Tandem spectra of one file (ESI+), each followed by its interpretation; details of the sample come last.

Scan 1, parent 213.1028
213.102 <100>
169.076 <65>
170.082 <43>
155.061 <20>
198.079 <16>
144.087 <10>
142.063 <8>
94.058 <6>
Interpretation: Putatively Harmine (C13H12N2O, [M+H]+): COc1ccc2c(c1)[nH]c1c(C)nccc12. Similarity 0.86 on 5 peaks. Observed at 1206 s.
Assigned peaks: 155.061: C10H7N2+ loss of C3H6O; 169.076: C11H9N2+ loss of C2H4O; 198.079: C12H10N2O+•; 213.102: C13H13N2O+ (precursor)

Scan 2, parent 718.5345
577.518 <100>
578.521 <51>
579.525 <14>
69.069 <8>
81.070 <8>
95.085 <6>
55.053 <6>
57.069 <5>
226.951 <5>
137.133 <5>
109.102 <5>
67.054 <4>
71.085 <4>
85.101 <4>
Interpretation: Level 3: PE 34:1 | C39H76NO8P | [M+H]+. Only the total of carbons and double bonds is known. Observed at 1212 s.
Assigned peaks: 55.053: C4H7+; 57.069: C4H9+; 67.054: C5H7+; 71.085: C5H11+; 81.070: C6H9+; 95.085: C7H11+; 109.102: C8H13+; 137.133: C10H17+; 577.518: C37H69O4+ loss of C2H8NO4P

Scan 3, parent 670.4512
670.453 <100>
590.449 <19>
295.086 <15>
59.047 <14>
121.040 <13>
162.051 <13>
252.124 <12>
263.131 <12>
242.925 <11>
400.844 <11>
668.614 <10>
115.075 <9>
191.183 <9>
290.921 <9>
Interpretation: No confident match or formula. Observed at 1213 s.

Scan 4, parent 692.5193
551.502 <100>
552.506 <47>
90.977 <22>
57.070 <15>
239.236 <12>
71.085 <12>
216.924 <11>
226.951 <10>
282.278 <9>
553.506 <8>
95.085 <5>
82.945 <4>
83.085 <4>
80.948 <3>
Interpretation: Fragments are those of a phosphatidylethanolamine. Mass fits PE 32:0, C37H74NO8P, as [M+H]+. Sum composition; the individual chains are not resolved. Observed at 1215 s.
Assigned peaks: 57.070: C4H9+; 71.085: C5H11+; 83.085: C6H11+; 95.085: C7H11+; 239.236: C16H31O+; 282.278: C18H36NO+; 551.502: C35H67O4+ loss of C2H8NO4P

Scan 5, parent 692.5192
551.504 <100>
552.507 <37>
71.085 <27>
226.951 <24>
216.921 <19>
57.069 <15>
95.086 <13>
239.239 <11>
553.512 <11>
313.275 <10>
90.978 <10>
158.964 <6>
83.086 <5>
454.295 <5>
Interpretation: [M+H]+ of PE 32:0, C37H74NO8P (rule-based lipid annotation). Only the total of carbons and double bonds is known. Observed at 1215 s.
Assigned peaks: 57.069: C4H9+; 71.085: C5H11+; 83.086: C6H11+; 95.086: C7H11+; 313.275: C22H35N+•; 551.504: C35H67O4+ loss of C2H8NO4P

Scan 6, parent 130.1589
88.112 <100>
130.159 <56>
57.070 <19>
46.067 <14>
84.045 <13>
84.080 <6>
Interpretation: Composition C8H20N+; not identified further. Class: Organonitrogen compounds. Estimated probability 1.00. Observed at 1218 s.
Assigned peaks: 57.070: C4H9+ loss of C4H11N; 88.112: C5H14N+ loss of C3H6; 130.159: C8H20N+ (precursor)

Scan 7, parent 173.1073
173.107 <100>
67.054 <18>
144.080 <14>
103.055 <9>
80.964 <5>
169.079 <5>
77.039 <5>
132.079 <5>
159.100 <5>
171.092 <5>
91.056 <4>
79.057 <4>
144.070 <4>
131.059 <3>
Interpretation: Composition C11H13N2+; not identified further. Estimated probability 0.90. Observed at 1220 s.
Assigned peaks: 67.054: C5H7+ loss of C6H6N2; 77.039: C6H5+ loss of C5H8N2; 103.055: C8H7+ loss of C3H6N2; 144.080: C10H10N+ loss of CH3N; 173.107: C11H13N2+ (precursor)

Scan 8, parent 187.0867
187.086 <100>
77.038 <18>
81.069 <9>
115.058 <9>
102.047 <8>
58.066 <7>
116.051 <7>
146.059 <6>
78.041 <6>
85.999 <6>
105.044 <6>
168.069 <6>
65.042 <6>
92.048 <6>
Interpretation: Composition C11H11N2O+; not identified further. Estimated probability 0.92. Observed at 1223 s.
Assigned peaks: 77.038: C6H5+ loss of C5H6N2O; 102.047: C8H6+•; 105.044: C6H5N2+ loss of C5H6O; 146.059: C9H8NO+ loss of C2H3N; 168.069: C11H8N2+•; 187.086: C11H11N2O+ (precursor)

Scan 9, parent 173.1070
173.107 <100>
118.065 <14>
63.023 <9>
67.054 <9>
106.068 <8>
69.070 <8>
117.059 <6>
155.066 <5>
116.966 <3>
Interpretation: Composition C11H13N2+; not identified further. Estimated probability 0.97. Observed at 1223 s.
Assigned peaks: 63.023: C5H3+ loss of C6H10N2; 67.054: C5H7+ loss of C6H6N2; 69.070: C5H9+ loss of C6H4N2; 118.065: C8H8N+ loss of C3H5N; 173.107: C11H13N2+ (precursor)

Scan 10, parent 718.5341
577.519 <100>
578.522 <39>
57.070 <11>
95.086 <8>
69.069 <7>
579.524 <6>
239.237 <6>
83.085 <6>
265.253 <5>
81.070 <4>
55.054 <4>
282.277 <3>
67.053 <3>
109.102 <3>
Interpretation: Level 3: PE 34:1 | C39H76NO8P | [M+H]+. Observed at 1225 s.
Assigned peaks: 55.054: C4H7+; 57.070: C4H9+; 69.069: C5H9+; 81.070: C6H9+; 83.085: C6H11+; 95.086: C7H11+; 239.237: C16H31O+; 265.253: C18H33O+; 577.519: C37H69O4+ loss of C2H8NO4P

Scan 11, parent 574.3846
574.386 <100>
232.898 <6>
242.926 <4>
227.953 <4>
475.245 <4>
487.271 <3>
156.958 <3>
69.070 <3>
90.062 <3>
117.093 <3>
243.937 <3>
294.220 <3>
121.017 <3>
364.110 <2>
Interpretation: Not annotated. Observed at 1226 s.

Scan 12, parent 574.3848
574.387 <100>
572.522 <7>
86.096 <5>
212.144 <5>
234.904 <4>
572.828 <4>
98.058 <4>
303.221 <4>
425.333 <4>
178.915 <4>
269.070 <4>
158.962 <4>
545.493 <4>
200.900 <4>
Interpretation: No confident match or formula. Observed at 1227 s.

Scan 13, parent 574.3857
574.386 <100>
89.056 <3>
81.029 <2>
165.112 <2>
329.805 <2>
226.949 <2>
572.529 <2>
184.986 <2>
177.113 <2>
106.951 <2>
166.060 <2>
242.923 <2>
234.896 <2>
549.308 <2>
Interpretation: No annotation. Observed at 1227 s.

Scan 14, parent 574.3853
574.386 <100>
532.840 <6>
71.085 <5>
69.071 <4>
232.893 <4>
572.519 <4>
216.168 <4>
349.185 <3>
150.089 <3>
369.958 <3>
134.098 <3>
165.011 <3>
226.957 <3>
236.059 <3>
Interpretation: No annotation. Observed at 1228 s.

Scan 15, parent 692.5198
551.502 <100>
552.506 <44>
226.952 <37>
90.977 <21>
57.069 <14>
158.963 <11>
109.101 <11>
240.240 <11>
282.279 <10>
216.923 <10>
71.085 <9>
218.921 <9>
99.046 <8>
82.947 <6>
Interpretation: PE 32:0, C37H74NO8P, [M+H]+; phosphatidylethanolamine by its class-specific fragments. Observed at 1228 s.
Assigned peaks: 57.069: C4H9+; 71.085: C5H11+; 109.101: C8H13+; 282.279: C18H36NO+; 551.502: C35H67O4+ loss of C2H8NO4P

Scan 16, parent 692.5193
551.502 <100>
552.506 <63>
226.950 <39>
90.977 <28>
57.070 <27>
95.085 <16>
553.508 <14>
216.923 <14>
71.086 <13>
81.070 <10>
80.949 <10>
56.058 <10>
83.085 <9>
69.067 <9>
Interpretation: Lipid: PE 32:0 (C37H74NO8P, [M+H]+). Observed at 1229 s.
Assigned peaks: 57.070: C4H9+; 71.086: C5H11+; 81.070: C6H9+; 83.085: C6H11+; 95.085: C7H11+; 551.502: C35H67O4+ loss of C2H8NO4P

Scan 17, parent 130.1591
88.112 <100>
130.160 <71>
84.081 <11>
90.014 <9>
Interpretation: Composition C8H20N+; not identified further. Estimated probability 1.00. Observed at 1230 s.
Assigned peaks: 88.112: C5H14N+ loss of C3H6; 130.160: C8H20N+ (precursor)

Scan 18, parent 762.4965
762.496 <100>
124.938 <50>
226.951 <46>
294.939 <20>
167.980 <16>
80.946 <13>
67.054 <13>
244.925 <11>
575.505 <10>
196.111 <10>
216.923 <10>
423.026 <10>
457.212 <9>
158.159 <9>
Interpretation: No confident match or formula. Observed at 1231 s.

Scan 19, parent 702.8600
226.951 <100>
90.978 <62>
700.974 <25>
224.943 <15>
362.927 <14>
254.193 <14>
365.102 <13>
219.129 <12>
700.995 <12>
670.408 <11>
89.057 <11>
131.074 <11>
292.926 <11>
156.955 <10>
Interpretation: Unknown. Observed at 1232 s.

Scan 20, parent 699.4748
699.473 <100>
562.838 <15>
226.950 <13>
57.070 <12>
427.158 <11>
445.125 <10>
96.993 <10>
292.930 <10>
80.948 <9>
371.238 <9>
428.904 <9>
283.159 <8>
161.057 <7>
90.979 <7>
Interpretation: No confident match or formula. Observed at 1235 s.

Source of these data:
Source: Pseudomonas aeruginosa
Mass spectrometer: timsTOF Pro
Preparation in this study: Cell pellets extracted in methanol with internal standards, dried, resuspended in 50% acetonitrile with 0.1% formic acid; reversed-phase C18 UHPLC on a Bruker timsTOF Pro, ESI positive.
This injection: strain: isolate MHH16798; medium: LB medium; material: bacterial cell pellet; method: reversed-phase C18 LC-MS, ESI positive, timsTOF Pro; extract: methanol; time: grown to OD600 about 2
Data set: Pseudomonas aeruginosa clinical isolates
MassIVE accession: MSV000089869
